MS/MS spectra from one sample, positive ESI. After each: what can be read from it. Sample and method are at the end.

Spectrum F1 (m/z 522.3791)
#1 151.112/100 <C10H15O+>
#2 93.070/94 <C7H9+>
#3 133.101/90 <C10H13+>
#4 111.117/37 <C8H15+>
#5 199.169/14 <C12H23O2+>
#6 91.054/7 <C7H7+>
#7 129.127/7 <C8H17O+>
#8 105.070/6 <C8H9+>
#9 107.086/4
#10 95.049/3
-> The ion is C30H52NO6+. Estimated probability 0.98. It comes off at 11.3 min.

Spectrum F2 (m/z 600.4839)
#1 151.112/100 <C10H15O+>
#2 93.070/92 <C7H9+>
#3 133.101/86 <C10H13+>
#4 135.117/85 <C10H15+>
#5 107.086/32 <C8H11+>
#6 191.179/30 <C14H23+>
#7 95.086/24 <C7H11+>
#8 121.101/24
#9 109.101/20 <C8H13+>
#10 89.060/18
-> Tentative composition C34H66NO7+. Estimated probability 0.55. It comes off at 11.3 min.

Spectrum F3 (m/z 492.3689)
#1 151.112/100 <C10H15O+>
#2 93.070/87 <C7H9+>
#3 133.101/80 <C10H13+>
#4 111.117/38 <C8H15+>
#5 91.054/26 <C7H7+>
#6 183.117/14 <C14H15+>
#7 199.169/13 <C12H23O2+>
#8 223.149/6 <C17H19+>
#9 129.127/6 <C8H17O+>
#10 105.070/6 <C8H9+>
-> The ion is C29H50NO5+. Estimated probability 0.98. It comes off at 11.3 min.

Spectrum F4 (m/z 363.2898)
#1 235.169/100 <C15H23O2+>
#2 179.106/10 <C11H15O2+>
#3 219.174/2
#4 111.117/2
#5 89.060/2
#6 109.102/1
#7 135.116/1
#8 95.085/1
#9 123.117/1
-> Tentative composition C23H39O3+. Estimated probability 0.87. It comes off at 11.4 min.

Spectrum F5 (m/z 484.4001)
#1 257.211/100 <C15H29O3+>
#2 133.101/31 <C10H13+>
#3 109.101/28 <C8H13+>
#4 93.070/24 <C7H9+>
#5 151.112/22 <C10H15O+>
#6 97.101/20 <C7H13+>
#7 467.374/19 <C28H51O5+ loss of NH3>
#8 81.070/19 <C6H9+>
#9 484.396/17 <C28H54NO5+ (precursor)>
#10 95.085/16 <C7H11+>
-> Tentative composition C28H54NO5+. Estimated probability 0.84. It comes off at 11.4 min.

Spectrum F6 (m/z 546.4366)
#1 151.112/100 <C10H15O+>
#2 93.070/87 <C7H9+>
#3 133.101/86 <C10H13+>
#4 111.117/36 <C8H15+>
#5 199.169/14 <C12H23O2+>
#6 129.127/6 <C8H17O+>
#7 91.054/5 <C7H7+>
#8 105.070/5 <C8H9+>
#9 89.060/5
#10 168.138/3
-> Tentative composition C30H60NO7+. Estimated probability 0.64. It comes off at 11.4 min.

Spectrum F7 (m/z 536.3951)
#1 151.112/100 <C10H15O+>
#2 93.070/94 <C7H9+>
#3 133.101/91 <C10H13+>
#4 111.117/40 <C8H15+>
#5 199.169/15 <C12H23O2+>
#6 135.080/8 <C9H11O+>
#7 81.070/8 <C6H9+>
#8 129.127/7 <C8H17O+>
#9 91.054/7 <C7H7+>
#10 123.117/6 <C9H15+>
-> Tentative composition C31H54NO6+. Estimated probability 0.84. It comes off at 11.4 min.

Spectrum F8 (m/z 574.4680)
#1 196.170/100 <C12H22NO+>
#2 111.117/88 <C8H15+>
#3 199.169/40 <C12H23O2+>
#4 89.060/33
#5 151.112/24 <C10H15O+>
#6 133.101/21 <C10H13+>
#7 145.122/20 <C8H17O2+>
#8 93.070/18 <C7H9+>
#9 95.086/12 <C7H11+>
#10 81.070/7 <C6H9+>
-> Formula only (level 4): ion C32H64NO7+; adduct uncertain. It comes off at 11.4 min.

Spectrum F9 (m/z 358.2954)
#1 196.169/100 <C12H22NO+>
#2 89.060/90
#3 145.122/27 <C8H17O2+>
#4 101.096/7 <C6H13O+>
#5 83.086/4 <C6H11+>
#6 95.086/4
#7 81.070/4
#8 161.133/3
#9 284.221/2
#10 163.148/2
-> Tentative composition C20H40NO4+. Estimated probability 0.86. It comes off at 11.4 min.

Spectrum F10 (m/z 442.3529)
#1 257.211/100 <C15H29O3+>
#2 133.101/54 <C10H13+>
#3 93.070/39 <C7H9+>
#4 219.175/36 <C15H23O+>
#5 95.086/34 <C7H11+>
#6 235.169/32 <C15H23O2+>
#7 81.070/29 <C6H9+>
#8 107.085/28 <C8H11+>
#9 109.101/23 <C8H13+>
#10 151.112/22 <C10H15O+>
-> The ion is C25H48NO5+. Estimated probability 0.97. It comes off at 11.4 min.

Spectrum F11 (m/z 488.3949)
#1 243.195/100 <C14H27O3+>
#2 183.102/60 <C10H15O3+>
#3 153.091/20 <C9H13O2+>
#4 209.117/17 <C12H17O3+>
#5 453.357/17 <C27H49O5+ loss of H2O + NH3>
#6 267.160/12 <C15H23O4+>
#7 211.097/11 <C11H15O4+>
#8 81.070/10 <C6H9+>
#9 309.206/9
#10 95.085/9 <C7H11+>
-> Ion C27H54NO6+, likely [M+NH4]+ of C27H50O6; structure open. Estimated probability 0.95. It comes off at 11.4 min.

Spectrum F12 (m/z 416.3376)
#1 210.185/100 <C13H24NO+>
#2 101.096/23 <C6H13O+>
#3 89.060/23
#4 83.086/8 <C6H11+>
#5 117.091/6 <C6H13O2+>
#6 189.149/6 <C10H21O3+>
#7 416.337/5 <C23H46NO5+ (precursor)>
#8 145.122/4 <C8H17O2+>
#9 95.086/3
#10 109.101/2
-> Tentative composition C23H46NO5+. Estimated probability 0.74. It comes off at 11.5 min.

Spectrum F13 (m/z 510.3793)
#1 111.117/100 <C8H15+>
#2 89.060/60
#3 91.054/54 <C7H7+>
#4 199.169/52 <C12H23O2+>
#5 133.086/27
#6 85.101/10 <C6H13+>
#7 177.112/9
#8 186.149/8 <C10H20NO2+>
#9 203.127/8 <C10H19O4+>
#10 283.175/8
-> Tentative composition C29H52NO6+. Estimated probability 0.81. It comes off at 11.6 min.

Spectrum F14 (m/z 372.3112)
#1 210.185/100 <C13H24NO+>
#2 89.060/61
#3 145.122/17 <C8H17O2+>
#4 101.096/5 <C6H13O+>
#5 95.085/4
#6 83.086/3
#7 81.070/3
#8 109.101/2
#9 175.148/2
#10 97.101/2
-> The ion is C21H42NO4+. Estimated probability 0.94. It comes off at 11.6 min.

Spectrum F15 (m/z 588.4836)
#1 210.185/100 <C13H24NO+>
#2 111.117/49 <C8H15+>
#3 89.060/20
#4 199.169/19 <C12H23O2+>
#5 145.122/11 <C8H17O2+>
#6 95.085/4
#7 133.101/3
#8 109.101/3
#9 228.196/3
#10 93.070/3
-> Precursor ion composition C33H66NO7+; no structure assigned. It comes off at 11.6 min.

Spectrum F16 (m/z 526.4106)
#1 135.117/100 <C10H15+>
#2 191.179/48 <C14H23+>
#3 93.070/36 <C7H9+>
#4 107.085/30 <C8H11+>
#5 151.111/30 <C10H15O+>
#6 133.101/29 <C10H13+>
#7 121.101/29
#8 109.101/15 <C8H13+>
#9 149.132/13 <C11H17+>
#10 95.086/12 <C7H11+>
-> The ion is C30H56NO6+. Estimated probability 0.97. It comes off at 11.6 min.

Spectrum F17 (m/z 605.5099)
#1 210.185/100 <C13H24NO+>
#2 111.117/50 <C8H15+>
#3 199.169/25 <C12H23O2+>
#4 89.060/13
#5 145.122/8 <C8H17O2+>
#6 228.196/3
#7 372.312/2
#8 109.101/2
#9 95.085/2
#10 175.148/2
-> Precursor ion composition C33H69N2O7+; no structure assigned. It comes off at 11.6 min.

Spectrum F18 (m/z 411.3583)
#1 196.170/100 <C12H22NO+>
#2 210.185/34 <C13H24NO+>
#3 213.196/24 <C12H25N2O+>
#4 95.085/20 <C7H11+>
#5 198.184/14
#6 156.102/14 <C8H14NO2+>
#7 81.070/11 <C6H9+>
#8 214.180/10 <C12H24NO2+>
#9 163.148/10 <C12H19+>
#10 107.086/9 <C8H11+>
-> The ion is C24H47N2O3+. Estimated probability 0.90. It comes off at 11.6 min.

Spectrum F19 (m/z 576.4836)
#1 151.112/100 <C10H15O+>
#2 133.101/95 <C10H13+>
#3 93.070/90 <C7H9+>
#4 111.117/22 <C8H15+>
#5 89.060/14
#6 107.086/14 <C8H11+>
#7 199.170/12 <C12H23O2+>
#8 105.070/11 <C8H9+>
#9 95.085/10 <C7H11+>
#10 85.101/9 <C6H13+>
-> Tentative composition C32H66NO7+. Another ion of the same compound would help confirm this. Estimated probability 0.59. It comes off at 11.7 min.

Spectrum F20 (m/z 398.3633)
#1 228.196/100 <C13H26NO2+>
#2 175.148/62 <C13H19+>
#3 95.086/59 <C7H11+>
#4 193.159/47 <C13H21O+>
#5 109.101/33 <C8H13+>
#6 83.086/25 <C6H11+>
#7 97.101/22 <C7H13+>
#8 81.070/22 <C6H9+>
#9 211.169/22 <C13H23O2+>
#10 111.117/16 <C8H15+>
-> Tentative composition C24H48NO3+. Estimated probability 0.72. It comes off at 11.7 min.

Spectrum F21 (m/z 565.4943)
#1 210.185/100 <C13H24NO+>
#2 227.212/26 <C13H27N2O+>
#3 437.373/18 <C26H49N2O3+>
#4 419.362/5 <C26H47N2O2+>
#5 111.117/5 <C8H15+>
#6 95.086/4
#7 493.437/3
#8 420.346/3
#9 133.101/3
#10 212.201/3
-> The ion is C34H65N2O4+. Estimated probability 0.93. It comes off at 11.7 min.

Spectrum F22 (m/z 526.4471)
#1 228.196/100 <C13H26NO2+>
#2 175.148/55 <C13H19+>
#3 95.086/38 <C7H11+>
#4 193.158/35 <C13H21O+>
#5 109.101/30 <C8H13+>
#6 211.170/19 <C13H23O2+>
#7 133.101/18 <C10H13+>
#8 81.070/16 <C6H9+>
#9 97.101/16 <C7H13+>
#10 83.086/14 <C6H11+>
-> Formula only (level 4): ion C31H60NO5+; adduct uncertain. It comes off at 11.8 min.

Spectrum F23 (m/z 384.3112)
#1 198.185/100 <C12H24NO+>
#2 163.148/56 <C12H19+>
#3 181.159/33 <C12H21O+>
#4 83.086/29 <C6H11+>
#5 97.101/24 <C7H13+>
#6 81.070/15 <C6H9+>
#7 186.149/15 <C10H20NO2+>
#8 107.086/15 <C8H11+>
#9 95.086/14 <C7H11+>
#10 109.101/12 <C8H13+>
-> Tentative composition C22H42NO4+. Estimated probability 0.77. It comes off at 11.8 min.

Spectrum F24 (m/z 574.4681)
#1 151.112/100 <C10H15O+>
#2 93.070/98 <C7H9+>
#3 133.101/92 <C10H13+>
#4 111.117/41 <C8H15+>
#5 199.169/18 <C12H23O2+>
#6 107.085/12 <C8H11+>
#7 95.086/9 <C7H11+>
#8 173.154/9 <C10H21O2+>
#9 91.054/7 <C7H7+>
#10 135.117/6 <C10H15+>
-> Tentative composition C32H64NO7+. Another ion of the same compound would help confirm this. Estimated probability 0.75. It comes off at 11.8 min.

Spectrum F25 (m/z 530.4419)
#1 151.112/100 <C10H15O+>
#2 93.070/83 <C7H9+>
#3 133.101/76 <C10H13+>
#4 111.117/34 <C8H15+>
#5 199.169/10 <C12H23O2+>
#6 91.054/7 <C7H7+>
#7 121.101/7
#8 107.085/7 <C8H11+>
#9 135.117/6 <C10H15+>
#10 81.070/6 <C6H9+>
-> Ion C30H60NO6+, likely [M+NH4]+ of C30H56O6; structure open. Estimated probability 0.93. It comes off at 11.9 min.

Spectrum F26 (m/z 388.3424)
#1 129.055/100 <C6H9O3+>
#2 147.065/94 <C6H11O4+>
#3 111.044/66 <C6H7O2+>
#4 101.060/46 <C5H9O2+>
#5 83.049/6 <C5H7O+>
#6 259.190/6 <C14H27O4+>
#7 241.180/4
-> The ion is C22H46NO4+. Estimated probability 1.00. It comes off at 11.9 min.

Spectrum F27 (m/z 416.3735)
#1 210.185/100 <C13H24NO+>
#2 147.065/44 <C6H11O4+>
#3 111.044/35 <C6H7O2+>
#4 129.054/34 <C6H9O3+>
#5 101.096/30 <C6H13O+>
#6 89.060/30
#7 284.833/29
#8 218.072/25
-> Tentative composition C24H50NO4+. Estimated probability 0.61. It comes off at 11.9 min.

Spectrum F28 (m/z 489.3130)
#1 377.188/100 <C21H30O4P+>
#2 321.125/63 <C17H22O4P+>
#3 265.062/56 <C13H14O4P+>
#4 433.250/31 <C25H38O4P+ loss of C4H8>
#5 489.312/5 <C29H46O4P+ (precursor)>
#6 189.031/1
#7 147.117/1
-> Ion C29H46O4P+, likely [M+H]+ of C29H45O4P; structure open. Estimated probability 0.95. It comes off at 12.0 min.
Ranked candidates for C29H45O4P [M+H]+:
- bis(2,4-ditert-butylphenyl) methyl phosphate, COP(=O)(Oc1ccc(C(C)(C)C)cc1C(C)(C)C)Oc1ccc(C(C)(C)C)cc1C(C)(C)C (0.30)
- Cc1cc(C(C)(C)C)c(OP(=O)(O)Oc2ccc(C(C)(C)C)cc2C(C)(C)C)c(C(C)(C)C)c1 (in silico) (0.08)
- none of these (0.62)

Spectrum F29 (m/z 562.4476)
#1 151.112/100 <C10H15O+>
#2 93.070/81 <C7H9+>
#3 133.101/75 <C10H13+>
#4 111.117/31 <C8H15+>
#5 105.070/20 <C8H9+>
#6 199.170/15 <C12H23O2+>
#7 107.085/7 <C8H11+>
#8 81.070/6 <C6H9+>
#9 129.127/6 <C8H17O+>
#10 161.132/6 <C12H17+>
-> Tentative composition C34H60NO5+. Estimated probability 0.61. It comes off at 12.1 min.

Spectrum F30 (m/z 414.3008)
#1 105.034/100 <C7H5O+>
#2 187.112/44 <C13H15O+>
#3 228.196/42 <C13H26NO2+>
#4 175.148/29 <C13H19+>
#5 95.086/20 <C7H11+>
#6 193.159/19 <C13H21O+>
#7 109.101/13 <C8H13+>
#8 83.086/9 <C6H11+>
#9 211.169/8 <C13H23O2+>
#10 81.070/7 <C6H9+>
-> The ion is C26H40NO3+. Estimated probability 0.99. It comes off at 12.1 min.

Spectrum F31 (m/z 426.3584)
#1 210.185/100 <C13H24NO+>
#2 111.117/74 <C8H15+>
#3 228.196/30 <C13H26NO2+>
#4 199.169/13 <C12H23O2+>
#5 95.085/13 <C7H11+>
#6 175.148/10 <C13H19+>
#7 109.101/10 <C8H13+>
#8 81.070/9 <C6H9+>
#9 408.349/8
#10 193.159/7 <C13H21O+>
-> Tentative composition C25H48NO4+. Estimated probability 0.63. It comes off at 12.2 min.

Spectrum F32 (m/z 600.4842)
#1 151.112/100 <C10H15O+>
#2 93.070/99 <C7H9+>
#3 133.101/86 <C10H13+>
#4 111.117/63 <C8H15+>
#5 199.169/26 <C12H23O2+>
#6 129.127/9 <C8H17O+>
#7 91.054/8 <C7H7+>
#8 105.070/7 <C8H9+>
#9 168.138/5 <C10H18NO+>
#10 89.060/5
-> Tentative composition C34H66NO7+. Another ion of the same compound would help confirm this. Estimated probability 0.55. It comes off at 12.2 min.

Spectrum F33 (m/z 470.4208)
#1 210.185/100 <C13H24NO+>
#2 228.196/53 <C13H26NO2+>
#3 175.148/39 <C13H19+>
#4 193.159/27 <C13H21O+>
#5 95.086/21 <C7H11+>
#6 75.044/19 <C3H7O2+>
#7 81.070/16 <C6H9+>
#8 109.101/16 <C8H13+>
#9 85.101/14 <C6H13+>
#10 97.101/12 <C7H13+>
-> Tentative composition C28H56NO4+. Estimated probability 0.69. It comes off at 12.4 min.

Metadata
Source given for the study: environmental samples
Acquired on: Q Exactive
Preparation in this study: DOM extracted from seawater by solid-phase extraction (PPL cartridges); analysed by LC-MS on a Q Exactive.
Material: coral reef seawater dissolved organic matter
Setting: coral reef
Extract: solid-phase extraction (PPL)
Method: Q Exactive LC-MS
Study: DOM - Curacao Coral Reef
